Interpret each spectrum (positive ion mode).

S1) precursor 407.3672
95.0855 (10, C7H11+), 109.1013 (18, C8H13+), 121.1031 (10), 137.1320 (13, C10H17+), 149.1326 (10), 163.1500 (10), 177.1652 (18, C13H21+), 189.1647 (51, C14H21+), 191.1808 (15, C14H23+), 203.1805 (24, C15H23+), 215.1787 (8), 217.1960 (22, C16H25+), 283.2417 (9, C21H31+), 407.3687 (100, precursor)
The ion is C30H47+. Possibly formed in the source. Estimated probability 0.96. It comes off at 17.3 min.

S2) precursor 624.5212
99.0806 (5, C6H11O+), 121.1012 (5), 135.1176 (7), 179.1440 (42, C12H19O+), 277.2175 (56, C18H29O2+), 278.2207 (7), 313.2748 (55, C19H37O3+), 314.2770 (6), 351.2535 (29, C21H35O4+), 411.3627 (5), 589.4866 (100, C37H65O5+ (H2O + NH3 lost)), 590.4891 (26)
C37H70NO6+; most likely C37H66O6 as [M+NH4]+. No structure assigned. Estimated probability 1.00. It comes off at 17.3 min.

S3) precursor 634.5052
81.0342 (9, C5H5O+), 81.0704 (4, C6H9+), 95.0862 (34, C7H11+), 109.1020 (5, C8H13+), 123.0810 (100, C8H11O+), 123.1170 (4), 124.0843 (5), 141.0918 (28, C8H13O2+), 151.1118 (9, C10H15O+), 443.3885 (13, C30H51O2+), 583.4760 (6)
C38H68NO6+; most likely C38H64O6 as [M+NH4]+. No structure assigned. Estimated probability 0.94. It comes off at 17.3 min.

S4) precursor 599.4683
81.0346 (9, C5H5O+), 95.0858 (33, C7H11+), 113.0963 (6, C7H13O+), 123.0809 (100, C8H11O+), 124.0837 (5), 141.0913 (13, C8H13O2+), 441.3742 (7, C30H49O2+), 459.3842 (13, C30H51O3+)
The ion is C38H63O5+. Estimated probability 0.98. It comes off at 17.4 min.

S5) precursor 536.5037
250.2540 (5, C17H32N+), 256.2673 (5), 262.2542 (100, C18H32N+), 263.2567 (10), 280.2653 (19, C18H34NO+), 500.4854 (14, C34H62NO+ (2 H2O lost)), 518.4952 (82, C34H64NO2+ (H2O lost)), 519.4999 (20)
C34H66NO3+; most likely C34H65NO3 as [M+H]+. No structure assigned. Class: Sphingolipids. Estimated probability 0.99. It comes off at 17.5 min.

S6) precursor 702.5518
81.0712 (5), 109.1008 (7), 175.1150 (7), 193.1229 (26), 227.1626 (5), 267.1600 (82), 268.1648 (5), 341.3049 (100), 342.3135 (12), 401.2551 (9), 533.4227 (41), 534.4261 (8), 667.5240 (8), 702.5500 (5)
No confident match or formula. It comes off at 17.2 min.

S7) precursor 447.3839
147.1169 (5), 157.1039 (7), 159.1183 (8), 173.1340 (5, C13H17+), 175.1126 (4, C12H15O+), 383.3708 (9, C28H47+ (CH2O2 + H2O lost)), 393.3542 (56, C29H45+ (3 H2O lost)), 394.3579 (11), 411.3638 (100, C29H47O+ (2 H2O lost)), 412.3666 (18), 429.3722 (17, C29H49O2+ (H2O lost)), 430.3757 (5)
Level 3: related to the [M+H]+ ion of cholestan-6-oxo-3,5-diol (LMST01010126), CC(C)CCCC(C)C1CCC2C3CC(=O)C4(O)CC(O)CCC4(C)C3CCC12C, with +C2H4 (+28.0313 Da). Likely C29H50O3, observed as [M+H]+. The formula is firmer than the structure. It comes off at 17.4 min.

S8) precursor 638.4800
95.0863 (9, C7H11+), 119.0863 (30, C9H11+), 133.1011 (10), 135.1171 (10), 161.0967 (17, C11H13O+), 203.1435 (11, C14H19O+), 207.1383 (8, C13H19O2+), 319.2287 (10, C20H31O3+), 435.3281 (100, C30H43O2+), 436.3313 (17), 453.3382 (98, C30H45O3+), 454.3420 (17), 603.4470 (14, C40H59O4+ (H2O + NH3 lost)), 621.4546 (18, C40H61O5+ (NH3 lost))
C40H64NO5+; most likely C40H60O5 as [M+NH4]+. No structure assigned. Estimated probability 0.99. It comes off at 17.2 min.

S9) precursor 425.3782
109.1020 (14, C8H13+), 161.1338 (10), 163.1483 (10), 175.1483 (12), 187.1479 (12, C14H19+), 189.1659 (15), 191.1842 (10), 203.1805 (10, C15H23+), 217.1978 (11), 219.2118 (11, C16H27+), 285.2579 (27, C21H33+), 407.3689 (13, C30H47+ (H2O lost)), 409.3462 (17, C29H45O+ (CH4 lost)), 425.3806 (100, precursor)
The ion is C30H49O+. Estimated probability 1.00. It comes off at 17.2 min.

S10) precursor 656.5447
95.0838 (20), 109.1019 (23, C8H13+), 121.1006 (23), 123.1170 (21), 181.1231 (49, C11H17O2+), 261.2210 (49, C18H29O+), 327.2910 (100, C20H39O3+), 335.2597 (46, C21H35O3+), 351.2508 (22), 481.3931 (70, C29H53O5+), 521.4247 (92), 522.4199 (22), 587.5049 (51), 605.5229 (20)
The ion is C38H74NO7+. Estimated probability 0.94. It comes off at 17.2 min.

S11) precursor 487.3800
83.0864 (10, C6H11+), 95.0863 (11, C7H11+), 97.1018 (25, C7H13+), 105.0344 (55, C7H5O+), 109.1016 (17, C8H13+), 111.1176 (21, C8H15+), 123.0445 (100, C7H7O2+), 123.1167 (19), 125.1343 (17), 137.1312 (9), 139.1485 (11, C10H19+), 151.1474 (11), 305.3220 (18, C22H41+), 427.3535 (12)
Best ion formula, uncertain: C31H51O4+. Estimated probability 0.83. It comes off at 17.5 min.

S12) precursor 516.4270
127.1120 (6, C8H15O+), 155.1445 (5, C10H19O+), 327.2535 (55, C19H35O4+), 328.2564 (7), 355.2854 (100, C21H39O4+), 356.2885 (12), 516.4259 (10, precursor)
C29H58NO6+; most likely C29H54O6 as [M+NH4]+. No structure assigned. Estimated probability 0.99. It comes off at 17.2 min.

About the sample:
Source given for the study: eudicotyledons
Mass spectrometer: Maxis II q-TOF
Preparation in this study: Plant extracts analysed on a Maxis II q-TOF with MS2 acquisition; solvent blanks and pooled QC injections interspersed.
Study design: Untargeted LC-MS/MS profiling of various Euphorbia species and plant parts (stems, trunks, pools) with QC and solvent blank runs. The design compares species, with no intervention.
Data set: Various plant parts
Keywords: Euphorbia, LC-MS
